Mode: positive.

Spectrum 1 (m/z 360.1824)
S, > 30 %: [163.078 [C10H11O2+]]
M, 5–30 %: [164.084, 105.036 [C7H5O+], 183.106, 225.115 [C12H17O4+], 200.098, 252.130, 165.082]
W, ≤ 5 %: [162.961, 221.117 [C13H17O3+], 225.067, 199.061 [C9H11O5+], 307.117, 226.085, 232.068, 125.083, 127.078, 163.116, 157.105, 140.049, 203.057, 285.127]
Interpretation: The ion is C20H26NO5+. Class: Benzene and substituted derivatives. (p = 0.91). Retention 0.9 min.

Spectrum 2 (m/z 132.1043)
S, > 30 %: [86.098 [C5H12N+ (loss of CH2O2)], 132.104 [C6H14NO2+ (precursor)], 113.062]
M, 5–30 %: [85.071, 89.021, 113.968, 97.066 [C6H9O+ (loss of H2O + NH3)], 99.080, 115.079]
Interpretation: Likely formula C6H13NO2 ([M+H]+, ion C6H14NO2+). Class: Carboxylic acids and derivatives. (p = 0.93). Retention 0.9 min.
Chance of each structure for C6H13NO2 [M+H]+: Isoleucine, CCC(C)C(N)C(=O)O (14%); Leucine, CC(C)CC(N)C(=O)O (10%); not listed (76%)

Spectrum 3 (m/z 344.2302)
S, > 30 %: [327.204 [C14H31O8+ (loss of NH3)], 163.078 [C10H11O2+], 185.082 [C9H13O4+]]
M, 5–30 %: [105.036 [C7H5O+], 133.089, 328.211, 211.081, 344.228 [C14H34NO8+ (precursor)], 177.117, 329.207, 89.062 [C4H9O2+], 215.106, 106.038, 164.082, 239.156, 253.091, 293.119, 153.056 [C8H9O3+], 233.092, 291.199, 122.931, 231.090]
Interpretation: The ion is C14H34NO8+. Class: Organooxygen compounds. (p = 1.00). Retention 2.2 min.

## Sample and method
Organism or sample type: Homo sapiens
MS platform: maXis
Preparation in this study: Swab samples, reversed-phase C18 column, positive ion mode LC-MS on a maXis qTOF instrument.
Sample: material: skin swab, chest; method: C18 column, positive mode, maXis
Data set: Surferbiome Morocco
Repository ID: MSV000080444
